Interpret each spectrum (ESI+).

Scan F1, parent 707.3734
  x: 301.1591 RelativeIntensity: 14.3
  x: 300.1555 RelativeIntensity: 100.0 assignment: C13H22N3O5+
  x: 261.1601 RelativeIntensity: 7.7 assignment: C15H21N2O2+
  x: 245.1288 RelativeIntensity: 10.7 assignment: C14H17N2O2+
  x: 233.1650 RelativeIntensity: 18.3 assignment: C14H21N2O+
  x: 217.1336 RelativeIntensity: 9.4 assignment: C13H17N2O+
  x: 213.1237 RelativeIntensity: 8.8 assignment: C10H17N2O3+
  x: 203.1032 RelativeIntensity: 63.8 assignment: C8H15N2O4+
  x: 198.0767 RelativeIntensity: 6.4 assignment: C9H12NO4+
  x: 126.0553 RelativeIntensity: 6.0 assignment: C6H8NO2+
  x: 120.0810 RelativeIntensity: 32.1 assignment: C8H10N+
  x: 98.0601 RelativeIntensity: 5.9 assignment: C5H8NO+
  x: 86.0965 RelativeIntensity: 13.8 assignment: C5H12N+
  x: 70.0655 RelativeIntensity: 54.2 assignment: C4H8N+
Call: Likely formula C37H50N6O8 ([M+H]+, ion C37H51N6O8+). Estimated probability 0.99. Elutes at 3.0 min.

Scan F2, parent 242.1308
  x: 242.1308 RelativeIntensity: 15.2 assignment: C13H21ClNO+ (precursor)
  x: 188.0656 RelativeIntensity: 3.3
  x: 187.0719 RelativeIntensity: 2.1
  x: 186.0685 RelativeIntensity: 21.5 assignment: C9H13ClNO+ from *NC(C)C(O)c1cccc(Cl)c1
  x: 170.0547 RelativeIntensity: 16.7
  x: 169.0611 RelativeIntensity: 9.4
  x: 168.0577 RelativeIntensity: 100.0 assignment: C9H11ClN+
  x: 151.0312 RelativeIntensity: 2.5
  x: 57.0704 RelativeIntensity: 5.2 assignment: C4H9+ from *C(C)(C)C
Call: Best structure, with high confidence: threo-Dihydrobupropion, CC(NC(C)(C)C)C(O)c1cccc(Cl)c1 (C13H20ClNO, [M+H]+). Likely class: Benzene and substituted derivatives. Estimated probability 0.96. Elutes at 3.1 min.
Candidates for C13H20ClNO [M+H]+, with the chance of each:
threo-Dihydrobupropion, CC(NC(C)(C)C)C(O)c1cccc(Cl)c1 (0.96)
something else (0.04)

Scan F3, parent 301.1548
  x: 301.1548 RelativeIntensity: 6.6 assignment: C17H21N2O3+ (precursor)
  x: 257.1291 RelativeIntensity: 2.1
  x: 256.0966 RelativeIntensity: 2.0
  x: 255.1128 RelativeIntensity: 6.8 assignment: C15H15N2O2+
  x: 217.0417 RelativeIntensity: 9.1
  x: 181.1055 RelativeIntensity: 7.2
  x: 180.1022 RelativeIntensity: 100.0 assignment: C10H14NO2+
  x: 138.0916 RelativeIntensity: 3.4
  x: 124.0760 RelativeIntensity: 9.4 assignment: C7H10NO+
  x: 122.0603 RelativeIntensity: 16.5 assignment: C7H8NO+
  x: 94.0653 RelativeIntensity: 2.3
  x: 87.0918 RelativeIntensity: 22.9 assignment: C4H11N2+
Call: The ion is C17H21N2O3+. Estimated probability 0.98. Elutes at 3.2 min.

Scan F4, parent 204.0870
  x: 204.0871 RelativeIntensity: 2.9 assignment: C8H14NO5+ (precursor)
  x: 186.0765 RelativeIntensity: 4.8 assignment: C8H12NO4+
  x: 168.0657 RelativeIntensity: 10.7 assignment: C8H10NO3+
  x: 144.0658 RelativeIntensity: 26.0 assignment: C6H10NO3+
  x: 139.0586 RelativeIntensity: 8.3
  x: 138.0554 RelativeIntensity: 100.0 assignment: C7H8NO2+
  x: 127.0393 RelativeIntensity: 2.5 assignment: C6H7O3+
  x: 126.0553 RelativeIntensity: 27.2 assignment: C6H8NO2+
  x: 109.0286 RelativeIntensity: 3.8 assignment: C6H5O2+
  x: 98.0602 RelativeIntensity: 7.2 assignment: C5H8NO+
  x: 97.0285 RelativeIntensity: 2.5 assignment: C5H5O2+
  x: 96.0445 RelativeIntensity: 7.0 assignment: C5H6NO+
  x: 84.0445 RelativeIntensity: 9.9 assignment: C4H6NO+
Call: Level 2: N-acetylglucosamine | C8H15NO6 | [M+H-H2O]+ | CC(O)=NC1C(O)OC(CO)C(O)C1O The isomer N-Acetyl-D-Mannosamine (CC(O)=NC(C=O)C(O)C(O)C(O)CO) fits about as well. Elutes at 3.3 min.

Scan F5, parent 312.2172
  x: 312.2172 RelativeIntensity: 71.7 assignment: C17H30NO4+ (precursor)
  x: 272.2010 RelativeIntensity: 4.0
  x: 254.1468 RelativeIntensity: 3.3
  x: 253.1436 RelativeIntensity: 16.1 assignment: C14H21O4+
  x: 169.1226 RelativeIntensity: 4.7 assignment: C10H17O2+
  x: 151.1120 RelativeIntensity: 5.1 assignment: C10H15O+
  x: 124.1205 RelativeIntensity: 5.0
  x: 123.1171 RelativeIntensity: 44.3 assignment: C9H15+
  x: 93.0700 RelativeIntensity: 6.3 assignment: C7H9+
  x: 86.0319 RelativeIntensity: 5.7
  x: 85.0285 RelativeIntensity: 100.0 assignment: C4H5O2+
  x: 81.0701 RelativeIntensity: 8.7 assignment: C6H9+
  x: 67.0546 RelativeIntensity: 7.4 assignment: C5H7+
  x: 60.0812 RelativeIntensity: 13.7 assignment: C3H10N+
Call: CAR 10:2, C17H29NO4, [M+H]+; acylcarnitine by its class-specific fragments. The chain is known only by its carbons and double bonds. Elutes at 3.3 min.

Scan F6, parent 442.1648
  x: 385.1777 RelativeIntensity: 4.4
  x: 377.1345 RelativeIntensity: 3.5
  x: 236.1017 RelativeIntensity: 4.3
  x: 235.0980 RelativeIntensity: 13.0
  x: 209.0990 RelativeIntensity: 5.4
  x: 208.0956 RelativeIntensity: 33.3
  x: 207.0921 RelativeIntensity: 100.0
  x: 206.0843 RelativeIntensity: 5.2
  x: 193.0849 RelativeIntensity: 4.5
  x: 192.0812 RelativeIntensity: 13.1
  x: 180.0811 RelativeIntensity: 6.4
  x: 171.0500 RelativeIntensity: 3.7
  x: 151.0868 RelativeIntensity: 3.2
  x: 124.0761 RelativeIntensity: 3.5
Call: Not annotated. Elutes at 3.3 min.

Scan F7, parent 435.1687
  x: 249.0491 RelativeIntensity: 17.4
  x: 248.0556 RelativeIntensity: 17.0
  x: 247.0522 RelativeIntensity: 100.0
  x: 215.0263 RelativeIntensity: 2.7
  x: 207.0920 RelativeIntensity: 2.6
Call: Not annotated. Elutes at 3.4 min.

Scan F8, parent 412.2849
  x: 412.2849 RelativeIntensity: 41.3 assignment: C26H38NO3+ (precursor)
  x: 337.2528 RelativeIntensity: 41.5 assignment: C24H33O+
  x: 319.2422 RelativeIntensity: 35.4 assignment: C24H31+
  x: 213.1641 RelativeIntensity: 31.9 assignment: C16H21+
  x: 199.1487 RelativeIntensity: 100.0 assignment: C15H19+
  x: 161.1326 RelativeIntensity: 79.0 assignment: C12H17+
  x: 159.1170 RelativeIntensity: 42.0 assignment: C12H15+
  x: 158.0813 RelativeIntensity: 42.4 assignment: C7H12NO3+
  x: 147.1171 RelativeIntensity: 28.1 assignment: C11H15+
  x: 145.1015 RelativeIntensity: 27.5 assignment: C11H13+
  x: 133.1015 RelativeIntensity: 27.6 assignment: C10H13+
  x: 105.0701 RelativeIntensity: 28.3 assignment: C8H9+
  x: 81.0701 RelativeIntensity: 60.8 assignment: C6H9+
  x: 76.0396 RelativeIntensity: 71.2 assignment: C2H6NO2+
Call: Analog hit: Glycoursodeoxycholic acid | CC(CCC(=O)NCC(=O)O)C1CCC2C3C(O)CC4CC(O)CCC4(C)C3CCC12C | [M+H-2H2O]+ | delta -2.0157 | -H2. That gives C26H38NO3+. The link is tentative. Elutes at 3.5 min.

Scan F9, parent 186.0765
  x: 186.0766 RelativeIntensity: 13.4 assignment: C8H12NO4+ (precursor)
  x: 168.0656 RelativeIntensity: 13.0 assignment: C8H10NO3+
  x: 144.0659 RelativeIntensity: 34.9 assignment: C6H10NO3+
  x: 139.0588 RelativeIntensity: 6.9
  x: 138.0554 RelativeIntensity: 100.0 assignment: C7H8NO2+
  x: 126.0553 RelativeIntensity: 26.2 assignment: C6H8NO2+
  x: 119.9755 RelativeIntensity: 3.8
  x: 109.0286 RelativeIntensity: 4.8 assignment: C6H5O2+
  x: 98.0602 RelativeIntensity: 10.9 assignment: C5H8NO+
  x: 97.0284 RelativeIntensity: 5.0 assignment: C5H5O2+
  x: 96.0444 RelativeIntensity: 9.1 assignment: C5H6NO+
  x: 84.9598 RelativeIntensity: 5.0
  x: 84.0446 RelativeIntensity: 6.5 assignment: C4H6NO+
  x: 72.0811 RelativeIntensity: 4.4 assignment: C4H10N+
Call: The ion is C8H12NO4+. Likely class: Organooxygen compounds. Possibly formed in the source. Estimated probability 1.00. Elutes at 3.5 min.

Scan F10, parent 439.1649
  x: 421.1541 RelativeIntensity: 3.1
  x: 393.1479 RelativeIntensity: 6.1
  x: 357.1712 RelativeIntensity: 3.8
  x: 274.0978 RelativeIntensity: 2.7
  x: 251.0929 RelativeIntensity: 16.9 assignment: C14H11N4O+
  x: 224.0903 RelativeIntensity: 13.1
  x: 223.0868 RelativeIntensity: 100.0 assignment: C14H11N2O+
  x: 222.0790 RelativeIntensity: 4.0 assignment: C11H13ClN3+
  x: 208.0761 RelativeIntensity: 7.0 assignment: C14H10NO+
  x: 207.0921 RelativeIntensity: 2.1
  x: 206.0605 RelativeIntensity: 2.2
  x: 196.0763 RelativeIntensity: 8.0 assignment: C13H10NO+
  x: 195.0922 RelativeIntensity: 2.5
  x: 171.0686 RelativeIntensity: 11.0 assignment: C8H12ClN2+
Call: Likely formula C22H23ClN6O2 ([M+H]+, ion C22H24ClN6O2+). Estimated probability 0.98. Elutes at 3.6 min.

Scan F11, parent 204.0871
  x: 188.0712 RelativeIntensity: 4.9
  x: 186.0766 RelativeIntensity: 5.2 assignment: C8H12NO4+
  x: 168.0658 RelativeIntensity: 10.9 assignment: C8H10NO3+
  x: 167.0814 RelativeIntensity: 5.5
  x: 166.0784 RelativeIntensity: 6.5
  x: 144.0659 RelativeIntensity: 26.5 assignment: C6H10NO3+
  x: 139.0586 RelativeIntensity: 8.2
  x: 138.0554 RelativeIntensity: 100.0 assignment: C7H8NO2+
  x: 126.0553 RelativeIntensity: 30.5 assignment: C6H8NO2+
  x: 109.0286 RelativeIntensity: 4.6 assignment: C6H5O2+
  x: 98.0601 RelativeIntensity: 7.4 assignment: C5H8NO+
  x: 97.0285 RelativeIntensity: 3.3 assignment: C5H5O2+
  x: 96.0445 RelativeIntensity: 6.0 assignment: C5H6NO+
  x: 84.0445 RelativeIntensity: 10.2 assignment: C4H6NO+
Call: N-acetylglucosamine, C8H15NO6, [M+H-H2O]+, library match (level 2). SMILES C1(O)C(O)C(CO)OC(O)C1N=C(C)O Could also be N-Acetyl-D-Mannosamine (CC(O)=NC(C=O)C(O)C(O)C(O)CO). (Organic oxygen compounds > Organooxygen compounds). Elutes at 3.6 min.

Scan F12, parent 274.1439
  x: 274.1439 RelativeIntensity: 100.0 assignment: C16H20NO3+ (precursor)
  x: 190.0584 RelativeIntensity: 11.1
  x: 189.0551 RelativeIntensity: 87.5 assignment: C11H9O3+
  x: 171.0443 RelativeIntensity: 5.6 assignment: C11H7O2+
  x: 161.0599 RelativeIntensity: 10.6 assignment: C10H9O2+
  x: 152.1073 RelativeIntensity: 8.8 assignment: C9H14NO+
  x: 147.0443 RelativeIntensity: 8.1 assignment: C9H7O2+
  x: 133.0652 RelativeIntensity: 3.7 assignment: C9H9O+
  x: 123.0443 RelativeIntensity: 11.8 assignment: C7H7O2+
  x: 115.0544 RelativeIntensity: 2.6
  x: 112.0759 RelativeIntensity: 8.2 assignment: C6H10NO+
  x: 86.0966 RelativeIntensity: 17.3 assignment: C5H12N+
  x: 84.0809 RelativeIntensity: 3.6 assignment: C5H10N+
  x: 69.0702 RelativeIntensity: 4.5 assignment: C5H9+
Call: The ion is C16H20NO3+. Likely class: Piperidines. Estimated probability 1.00. Elutes at 3.6 min.

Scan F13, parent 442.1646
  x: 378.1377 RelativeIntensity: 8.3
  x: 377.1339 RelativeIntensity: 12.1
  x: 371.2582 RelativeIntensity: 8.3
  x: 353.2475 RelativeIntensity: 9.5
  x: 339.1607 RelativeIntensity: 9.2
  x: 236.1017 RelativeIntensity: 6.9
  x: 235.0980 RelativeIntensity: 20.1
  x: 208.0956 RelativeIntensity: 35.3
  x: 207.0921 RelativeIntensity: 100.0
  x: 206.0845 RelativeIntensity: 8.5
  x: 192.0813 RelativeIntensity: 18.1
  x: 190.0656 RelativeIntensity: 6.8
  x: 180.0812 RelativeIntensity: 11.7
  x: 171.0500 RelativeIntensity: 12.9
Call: No confident match or formula. Elutes at 3.6 min.

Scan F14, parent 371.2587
  x: 371.2585 RelativeIntensity: 100.0 assignment: C24H35O3+ (precursor)
  x: 354.2512 RelativeIntensity: 17.8
  x: 353.2477 RelativeIntensity: 63.9 assignment: C24H33O2+
  x: 211.1486 RelativeIntensity: 13.7 assignment: C16H19+
  x: 197.1332 RelativeIntensity: 18.5 assignment: C15H17+
  x: 185.1330 RelativeIntensity: 10.2 assignment: C14H17+
  x: 159.1170 RelativeIntensity: 21.1 assignment: C12H15+
  x: 157.1013 RelativeIntensity: 18.3 assignment: C12H13+
  x: 145.1014 RelativeIntensity: 16.8 assignment: C11H13+
  x: 107.0857 RelativeIntensity: 13.6 assignment: C8H11+
  x: 105.0700 RelativeIntensity: 10.9 assignment: C8H9+
  x: 101.0598 RelativeIntensity: 14.4 assignment: C5H9O2+
  x: 95.0856 RelativeIntensity: 14.6 assignment: C7H11+
  x: 81.0701 RelativeIntensity: 13.4 assignment: C6H9+
Call: The ion is C24H35O3+. Likely class: Steroids and steroid derivatives. Possibly formed in the source. Estimated probability 1.00. Elutes at 3.7 min.

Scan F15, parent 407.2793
  x: 389.2687 RelativeIntensity: 12.6 assignment: C24H37O4+
  x: 371.2582 RelativeIntensity: 27.2 assignment: C24H35O3+
  x: 354.2510 RelativeIntensity: 28.0
  x: 353.2476 RelativeIntensity: 100.0 assignment: C24H33O2+
  x: 335.2371 RelativeIntensity: 30.1 assignment: C24H31O+
  x: 308.2455 RelativeIntensity: 11.6
  x: 307.2421 RelativeIntensity: 42.6 assignment: C23H31+
  x: 271.1693 RelativeIntensity: 12.4
  x: 245.1539 RelativeIntensity: 9.3 assignment: C16H21O2+
  x: 243.1380 RelativeIntensity: 48.4
  x: 213.1641 RelativeIntensity: 16.9 assignment: C16H21+
  x: 197.1330 RelativeIntensity: 10.8 assignment: C15H17+
  x: 147.1171 RelativeIntensity: 10.0 assignment: C11H15+
  x: 145.1014 RelativeIntensity: 11.8 assignment: C11H13+
Call: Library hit: 3-alpha-7-beta-12-keto; C24H38O5; [M+H]+; CC(CCC(=O)O)C1CCC2C3C(O)CC4CC(O)CCC4(C)C3CC(=O)C12C. Class: Lipids and lipid-like molecules > Steroids and steroid derivatives. Elutes at 4.0 min.

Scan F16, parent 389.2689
  x: 372.2618 RelativeIntensity: 14.6
  x: 371.2583 RelativeIntensity: 48.6 assignment: C24H35O3+
  x: 354.2511 RelativeIntensity: 18.7
  x: 353.2477 RelativeIntensity: 66.2 assignment: C24H33O2+
  x: 335.2370 RelativeIntensity: 23.5 assignment: C24H31O+
  x: 307.2421 RelativeIntensity: 17.0 assignment: C23H31+
  x: 245.1537 RelativeIntensity: 11.1 assignment: C16H21O2+
  x: 243.1382 RelativeIntensity: 14.7 assignment: C16H19O2+
  x: 197.1330 RelativeIntensity: 14.4 assignment: C15H17+
  x: 159.1169 RelativeIntensity: 19.3 assignment: C12H15+
  x: 149.0236 RelativeIntensity: 39.1 assignment: C8H5O3+
  x: 107.0856 RelativeIntensity: 11.8 assignment: C8H11+
  x: 85.0285 RelativeIntensity: 100.0 assignment: C4H5O2+
  x: 60.0812 RelativeIntensity: 11.2
Call: The ion is C24H37O4+. Estimated probability 1.00. Elutes at 4.1 min.

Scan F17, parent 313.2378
  x: 296.2305 RelativeIntensity: 24.2
  x: 295.2270 RelativeIntensity: 100.0 assignment: C18H31O3+
  x: 282.0525 RelativeIntensity: 30.3
  x: 277.2165 RelativeIntensity: 77.8 assignment: C18H29O2+
  x: 201.0470 RelativeIntensity: 30.0
  x: 169.1226 RelativeIntensity: 31.0 assignment: C10H17O2+
  x: 141.1278 RelativeIntensity: 72.8 assignment: C9H17O+
  x: 109.1014 RelativeIntensity: 34.9 assignment: C8H13+
  x: 107.0856 RelativeIntensity: 24.9 assignment: C8H11+
  x: 99.0806 RelativeIntensity: 33.9 assignment: C6H11O+
  x: 95.0856 RelativeIntensity: 30.5 assignment: C7H11+
  x: 81.0701 RelativeIntensity: 25.7 assignment: C6H9+
  x: 71.0858 RelativeIntensity: 44.5 assignment: C5H11+
  x: 67.0546 RelativeIntensity: 28.2 assignment: C5H7+
Call: The ion is C18H33O4+. Estimated probability 1.00. Elutes at 4.2 min.

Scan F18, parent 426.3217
  x: 374.2773 RelativeIntensity: 26.3
  x: 373.2739 RelativeIntensity: 87.7 assignment: C24H37O3+
  x: 356.2667 RelativeIntensity: 29.2
  x: 355.2633 RelativeIntensity: 100.0 assignment: C24H35O2+
  x: 337.2527 RelativeIntensity: 9.0 assignment: C24H33O+
  x: 247.1694 RelativeIntensity: 10.6
  x: 231.1744 RelativeIntensity: 8.8
  x: 213.1641 RelativeIntensity: 12.4 assignment: C16H21+
  x: 161.1326 RelativeIntensity: 12.3 assignment: C12H17+
  x: 159.1169 RelativeIntensity: 11.5 assignment: C12H15+
  x: 147.1171 RelativeIntensity: 12.5 assignment: C11H15+
  x: 145.1015 RelativeIntensity: 9.6 assignment: C11H13+
  x: 133.1015 RelativeIntensity: 8.2 assignment: C10H13+
  x: 107.0856 RelativeIntensity: 10.2 assignment: C8H11+
Call: Neutral formula C24H40O5 ([M+NH4]+); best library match cholic acid, SMILES CC(CCC(=O)O)C1CCC2C3C(O)CC4CC(O)CCC4(C)C3CC(O)C12C. Elutes at 4.2 min.

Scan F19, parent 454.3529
  x: 454.3526 RelativeIntensity: 100.0 assignment: C26H48NO5+ (precursor)
  x: 420.3226 RelativeIntensity: 20.8
  x: 385.3107 RelativeIntensity: 27.6
  x: 356.2668 RelativeIntensity: 20.3
  x: 355.2643 RelativeIntensity: 39.4 assignment: C24H35O2+
  x: 175.1193 RelativeIntensity: 43.5
  x: 158.0925 RelativeIntensity: 53.8
  x: 116.0709 RelativeIntensity: 23.9 assignment: C5H10NO2+
  x: 115.0869 RelativeIntensity: 19.3
  x: 95.0856 RelativeIntensity: 26.4 assignment: C7H11+
  x: 91.8893 RelativeIntensity: 22.3
  x: 85.0285 RelativeIntensity: 25.2 assignment: C4H5O2+
  x: 81.0701 RelativeIntensity: 18.5 assignment: C6H9+
  x: 70.0655 RelativeIntensity: 42.0 assignment: C4H8N+
Call: Lipid: CAR 19:2;O (C26H47NO5, [M+H]+). Elutes at 4.2 min.

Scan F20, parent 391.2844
  x: 356.2666 RelativeIntensity: 30.6
  x: 355.2633 RelativeIntensity: 100.0 assignment: C24H35O2+
  x: 213.1641 RelativeIntensity: 24.7 assignment: C16H21+
  x: 161.1326 RelativeIntensity: 9.5 assignment: C12H17+
  x: 159.1169 RelativeIntensity: 14.6 assignment: C12H15+
  x: 149.0236 RelativeIntensity: 12.1
  x: 147.1171 RelativeIntensity: 11.2 assignment: C11H15+
  x: 145.1015 RelativeIntensity: 11.5 assignment: C11H13+
  x: 133.1015 RelativeIntensity: 9.8 assignment: C10H13+
  x: 119.0858 RelativeIntensity: 10.5 assignment: C9H11+
  x: 107.0856 RelativeIntensity: 11.3 assignment: C8H11+
  x: 105.0700 RelativeIntensity: 9.5 assignment: C8H9+
  x: 95.0856 RelativeIntensity: 9.4 assignment: C7H11+
  x: 81.0701 RelativeIntensity: 9.2
Call: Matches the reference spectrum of cholic acid. Formula C24H40O5, ion [M+H-H2O]+, structure CC(CCC(=O)O)C1CCC2C3C(O)CC4CC(O)CCC4(C)C3CC(O)C12C. Alternative with the same formula: 1,3,12-Trihydroxycholan-24-oic acid (CC(CCC(=O)O)C1CCC2C3CCC4CC(O)CC(O)C4(C)C3CC(O)C12C). Elutes at 4.2 min.

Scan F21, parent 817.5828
  x: 374.2772 RelativeIntensity: 10.8
  x: 373.2739 RelativeIntensity: 42.5 assignment: C24H37O3+
  x: 356.2666 RelativeIntensity: 25.1
  x: 355.2633 RelativeIntensity: 100.0 assignment: C24H35O2+
  x: 337.2528 RelativeIntensity: 6.0 assignment: C24H33O+
  x: 319.2422 RelativeIntensity: 4.4 assignment: C24H31+
  x: 245.1536 RelativeIntensity: 5.2 assignment: C16H21O2+
  x: 241.1951 RelativeIntensity: 2.6
  x: 227.1431 RelativeIntensity: 2.8
  x: 213.1640 RelativeIntensity: 5.7 assignment: C16H21+
  x: 199.1487 RelativeIntensity: 3.4
  x: 159.1169 RelativeIntensity: 4.4 assignment: C12H15+
  x: 145.1015 RelativeIntensity: 2.9
  x: 107.0856 RelativeIntensity: 2.3
Call: The ion is C48H81O10+. Likely class: Steroids and steroid derivatives. Estimated probability 1.00. Elutes at 4.3 min.
Candidates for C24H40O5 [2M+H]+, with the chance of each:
cholic acid, CC(CCC(=O)O)C1CCC2C3C(O)CC4CC(O)CCC4(C)C3CC(O)C12C (0.30)
something else (0.70)

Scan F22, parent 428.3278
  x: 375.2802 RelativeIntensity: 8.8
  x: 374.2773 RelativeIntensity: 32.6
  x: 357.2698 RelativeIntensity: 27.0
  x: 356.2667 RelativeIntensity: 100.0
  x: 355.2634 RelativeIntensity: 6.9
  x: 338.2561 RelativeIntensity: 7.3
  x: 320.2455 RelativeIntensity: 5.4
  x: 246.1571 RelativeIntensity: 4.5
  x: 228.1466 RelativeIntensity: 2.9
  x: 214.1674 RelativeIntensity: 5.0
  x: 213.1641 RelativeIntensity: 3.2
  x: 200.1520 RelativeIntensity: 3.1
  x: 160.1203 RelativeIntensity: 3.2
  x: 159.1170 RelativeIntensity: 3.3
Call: Unassigned. Elutes at 4.3 min.

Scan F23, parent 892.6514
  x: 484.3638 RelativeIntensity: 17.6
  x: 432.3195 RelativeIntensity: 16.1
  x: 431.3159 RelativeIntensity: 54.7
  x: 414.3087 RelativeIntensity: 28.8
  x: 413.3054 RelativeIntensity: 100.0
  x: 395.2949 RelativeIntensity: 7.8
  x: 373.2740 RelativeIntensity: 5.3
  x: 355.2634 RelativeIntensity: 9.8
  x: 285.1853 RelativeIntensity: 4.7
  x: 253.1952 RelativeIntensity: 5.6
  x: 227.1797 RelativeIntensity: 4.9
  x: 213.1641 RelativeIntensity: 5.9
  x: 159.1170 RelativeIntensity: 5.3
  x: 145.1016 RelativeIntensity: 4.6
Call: Unassigned. Elutes at 4.3 min.

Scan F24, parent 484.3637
  x: 432.3192 RelativeIntensity: 10.2
  x: 431.3160 RelativeIntensity: 31.7 assignment: C27H43O4+
  x: 414.3088 RelativeIntensity: 32.8
  x: 413.3054 RelativeIntensity: 100.0 assignment: C27H41O3+
  x: 395.2950 RelativeIntensity: 8.9 assignment: C27H39O2+
  x: 285.1852 RelativeIntensity: 5.9
  x: 253.1951 RelativeIntensity: 7.0 assignment: C19H25+
  x: 227.1796 RelativeIntensity: 8.7 assignment: C17H23+
  x: 213.1642 RelativeIntensity: 10.9 assignment: C16H21+
  x: 162.1126 RelativeIntensity: 6.0 assignment: C7H16NO3+
  x: 159.1170 RelativeIntensity: 11.7 assignment: C12H15+
  x: 145.1015 RelativeIntensity: 8.6 assignment: C11H13+
  x: 107.0857 RelativeIntensity: 5.9 assignment: C8H11+
  x: 95.0856 RelativeIntensity: 8.1 assignment: C7H11+
Call: Likely formula C27H46O6 ([M+NH4]+, ion C27H50NO6+). Estimated probability 0.96. Elutes at 4.3 min.
Candidates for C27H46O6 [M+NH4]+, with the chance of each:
CC(CCC(O)C(C)C(=O)O)C1CCC2C3C(O)CC4CC(O)CCC4(C)C3CC(O)C12C (0.13)
CC(CCCC(C)(O)C(=O)O)C1CCC2C3C(O)CC4CC(O)CCC4(C)C3CC(O)C12C (0.11)
CC(CCC(O)C(C)C(=O)O)C1C(O)CC2C3C(O)CC4CC(O)CCC4(C)C3CCC21C (0.03)
something else (0.73)

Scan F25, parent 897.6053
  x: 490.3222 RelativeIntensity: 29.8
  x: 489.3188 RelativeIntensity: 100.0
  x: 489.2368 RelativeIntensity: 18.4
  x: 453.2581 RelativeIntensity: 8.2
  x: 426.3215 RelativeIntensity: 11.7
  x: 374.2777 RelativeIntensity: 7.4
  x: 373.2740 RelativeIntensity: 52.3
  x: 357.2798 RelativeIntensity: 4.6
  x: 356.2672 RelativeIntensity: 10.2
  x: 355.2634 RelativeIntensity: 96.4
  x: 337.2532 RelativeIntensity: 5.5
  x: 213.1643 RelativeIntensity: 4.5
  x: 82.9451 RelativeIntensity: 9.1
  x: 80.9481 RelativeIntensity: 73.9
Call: Not annotated. Elutes at 4.3 min.

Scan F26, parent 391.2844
  x: 356.2668 RelativeIntensity: 13.9
  x: 355.2633 RelativeIntensity: 39.4 assignment: C24H35O2+
  x: 213.1640 RelativeIntensity: 7.6 assignment: C16H21+
  x: 149.0235 RelativeIntensity: 100.0 assignment: C8H5O3+
  x: 147.1170 RelativeIntensity: 7.7 assignment: C11H15+
  x: 107.0857 RelativeIntensity: 7.8 assignment: C8H11+
  x: 105.0700 RelativeIntensity: 7.5 assignment: C8H9+
  x: 95.0856 RelativeIntensity: 9.2 assignment: C7H11+
  x: 93.0700 RelativeIntensity: 9.2 assignment: C7H9+
  x: 85.0285 RelativeIntensity: 52.8 assignment: C4H5O2+
  x: 81.0701 RelativeIntensity: 9.3 assignment: C6H9+
  x: 71.0858 RelativeIntensity: 13.9 assignment: C5H11+
  x: 60.0812 RelativeIntensity: 12.5
  x: 57.0704 RelativeIntensity: 9.6 assignment: C4H9+
Call: The ion is C24H39O4+. Likely class: Steroids and steroid derivatives. Estimated probability 1.00. Elutes at 4.4 min.

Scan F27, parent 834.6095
  x: 427.3257 RelativeIntensity: 2.4
  x: 426.3217 RelativeIntensity: 9.7 assignment: C24H44NO5+
  x: 391.2851 RelativeIntensity: 3.0
  x: 374.2773 RelativeIntensity: 12.9
  x: 373.2739 RelativeIntensity: 55.9 assignment: C24H37O3+
  x: 356.2667 RelativeIntensity: 24.5
  x: 355.2633 RelativeIntensity: 100.0 assignment: C24H35O2+
  x: 337.2528 RelativeIntensity: 5.3 assignment: C24H33O+
  x: 319.2419 RelativeIntensity: 3.8
  x: 245.1539 RelativeIntensity: 3.9
  x: 227.1430 RelativeIntensity: 2.0
  x: 213.1640 RelativeIntensity: 4.2 assignment: C16H21+
  x: 161.1326 RelativeIntensity: 2.0
  x: 159.1168 RelativeIntensity: 2.9
Call: The ion is C48H84NO10+. Estimated probability 0.95. Elutes at 4.4 min.

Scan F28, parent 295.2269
  x: 295.2271 RelativeIntensity: 56.5 assignment: C18H31O3+ (precursor)
  x: 277.2165 RelativeIntensity: 76.8 assignment: C18H29O2+
  x: 147.1173 RelativeIntensity: 36.8 assignment: C11H15+
  x: 137.0601 RelativeIntensity: 51.3 assignment: C8H9O2+
  x: 135.1172 RelativeIntensity: 46.2 assignment: C10H15+
  x: 121.1014 RelativeIntensity: 53.5 assignment: C9H13+
  x: 109.1014 RelativeIntensity: 58.0 assignment: C8H13+
  x: 107.0857 RelativeIntensity: 54.5 assignment: C8H11+
  x: 95.0856 RelativeIntensity: 83.3 assignment: C7H11+
  x: 93.0700 RelativeIntensity: 55.6 assignment: C7H9+
  x: 81.0701 RelativeIntensity: 100.0 assignment: C6H9+
  x: 79.0544 RelativeIntensity: 32.3 assignment: C6H7+
  x: 69.0702 RelativeIntensity: 47.8 assignment: C5H9+
  x: 67.0546 RelativeIntensity: 81.5 assignment: C5H7+
Call: The ion is C18H31O3+. Estimated probability 1.00. Elutes at 4.5 min.

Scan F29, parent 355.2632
  x: 355.2634 RelativeIntensity: 100.0 assignment: C24H35O2+ (precursor)
  x: 213.1641 RelativeIntensity: 14.7 assignment: C16H21+
  x: 199.1487 RelativeIntensity: 9.9 assignment: C15H19+
  x: 161.1327 RelativeIntensity: 8.1 assignment: C12H17+
  x: 159.1169 RelativeIntensity: 15.2 assignment: C12H15+
  x: 147.1171 RelativeIntensity: 12.7 assignment: C11H15+
  x: 145.1015 RelativeIntensity: 13.7 assignment: C11H13+
  x: 133.1015 RelativeIntensity: 9.4 assignment: C10H13+
  x: 119.0858 RelativeIntensity: 10.6 assignment: C9H11+
  x: 107.0857 RelativeIntensity: 13.0 assignment: C8H11+
  x: 105.0701 RelativeIntensity: 10.6 assignment: C8H9+
  x: 95.0856 RelativeIntensity: 11.4 assignment: C7H11+
  x: 85.0285 RelativeIntensity: 48.9 assignment: C4H5O2+
  x: 81.0701 RelativeIntensity: 11.7 assignment: C6H9+
Call: The ion is C24H35O2+. Possibly formed in the source. Estimated probability 1.00. Elutes at 4.5 min.

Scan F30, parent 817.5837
  x: 374.2774 RelativeIntensity: 11.6
  x: 373.2742 RelativeIntensity: 43.8 assignment: C24H37O3+
  x: 356.2672 RelativeIntensity: 25.1
  x: 355.2635 RelativeIntensity: 100.0 assignment: C24H35O2+
  x: 337.2534 RelativeIntensity: 7.2 assignment: C24H33O+
  x: 319.2427 RelativeIntensity: 5.4 assignment: C24H31+
  x: 245.1537 RelativeIntensity: 4.4 assignment: C16H21O2+
  x: 241.1948 RelativeIntensity: 2.8
  x: 227.1433 RelativeIntensity: 3.1
  x: 213.1641 RelativeIntensity: 3.9
  x: 159.1172 RelativeIntensity: 4.1 assignment: C12H15+
  x: 145.1016 RelativeIntensity: 3.6
  x: 91.8898 RelativeIntensity: 3.1
  x: 89.0599 RelativeIntensity: 3.0
Call: The ion is C48H81O10+. Estimated probability 1.00. Elutes at 4.5 min.
Candidates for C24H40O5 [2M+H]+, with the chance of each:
cholic acid, CC(CCC(=O)O)C1CCC2C3C(O)CC4CC(O)CCC4(C)C3CC(O)C12C (0.30)
something else (0.70)

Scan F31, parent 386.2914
  x: 386.2906 RelativeIntensity: 100.0 assignment: C21H40NO5+ (precursor)
  x: 369.2431 RelativeIntensity: 34.4
  x: 183.1746 RelativeIntensity: 18.2 assignment: C12H23O+
  x: 165.1643 RelativeIntensity: 19.8 assignment: C12H21+
  x: 158.0930 RelativeIntensity: 10.9
  x: 137.0602 RelativeIntensity: 28.2 assignment: C8H9O2+
  x: 126.0225 RelativeIntensity: 15.6
  x: 109.1014 RelativeIntensity: 48.7 assignment: C8H13+
  x: 95.0857 RelativeIntensity: 57.8 assignment: C7H11+
  x: 91.8902 RelativeIntensity: 13.4
  x: 85.0286 RelativeIntensity: 32.6 assignment: C4H5O2+
  x: 83.0857 RelativeIntensity: 25.0 assignment: C6H11+
  x: 81.0701 RelativeIntensity: 23.9 assignment: C6H9+
  x: 60.0813 RelativeIntensity: 15.4 assignment: C3H10N+
Call: acylcarnitine; CAR 14:1;O; C21H39NO5; [M+H]+. Elutes at 4.5 min.

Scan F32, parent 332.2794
  x: 280.2353 RelativeIntensity: 23.0
  x: 279.2320 RelativeIntensity: 100.0 assignment: C18H31O2+
  x: 261.2213 RelativeIntensity: 16.1 assignment: C18H29O+
  x: 243.2110 RelativeIntensity: 8.4 assignment: C18H27+
  x: 173.1176 RelativeIntensity: 15.1 assignment: C9H17O3+
  x: 161.1326 RelativeIntensity: 10.6 assignment: C12H17+
  x: 147.1172 RelativeIntensity: 10.0 assignment: C11H15+
  x: 135.1171 RelativeIntensity: 16.3 assignment: C10H15+
  x: 121.1015 RelativeIntensity: 16.0 assignment: C9H13+
  x: 109.1014 RelativeIntensity: 25.1 assignment: C8H13+
  x: 95.0856 RelativeIntensity: 35.4 assignment: C7H11+
  x: 83.0856 RelativeIntensity: 11.1 assignment: C6H11+
  x: 81.0701 RelativeIntensity: 28.6 assignment: C6H9+
  x: 67.0546 RelativeIntensity: 10.0 assignment: C5H7+
Call: Likely formula C18H34O4 ([M+NH4]+, ion C18H38NO4+). Estimated probability 0.96. Elutes at 4.5 min.

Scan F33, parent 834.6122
  x: 518.4649 RelativeIntensity: 6.2
  x: 426.3218 RelativeIntensity: 10.4 assignment: C24H44NO5+
  x: 374.2775 RelativeIntensity: 16.4
  x: 373.2741 RelativeIntensity: 66.7 assignment: C24H37O3+
  x: 366.3637 RelativeIntensity: 5.6
  x: 356.2664 RelativeIntensity: 28.3
  x: 355.2633 RelativeIntensity: 100.0 assignment: C24H35O2+
  x: 337.2532 RelativeIntensity: 7.1 assignment: C24H33O+
  x: 245.1544 RelativeIntensity: 9.0 assignment: C16H21O2+
  x: 227.1445 RelativeIntensity: 7.2
  x: 213.1644 RelativeIntensity: 6.6 assignment: C16H21+
  x: 159.1168 RelativeIntensity: 6.0 assignment: C12H15+
  x: 155.0706 RelativeIntensity: 9.5 assignment: C8H11O3+
  x: 125.0604 RelativeIntensity: 6.2 assignment: C7H9O2+
Call: The ion is C48H84NO10+. Estimated probability 0.95. Elutes at 4.7 min.

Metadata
Source: Homo sapiens
Mass spectrometer: Q Exactive
Study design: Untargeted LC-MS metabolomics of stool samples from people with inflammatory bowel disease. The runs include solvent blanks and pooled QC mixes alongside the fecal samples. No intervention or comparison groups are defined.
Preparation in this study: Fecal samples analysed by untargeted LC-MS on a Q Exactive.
Material: feces
Clinical group: inflammatory bowel disease
Dataset: IBD Stool Samples Metabolomics
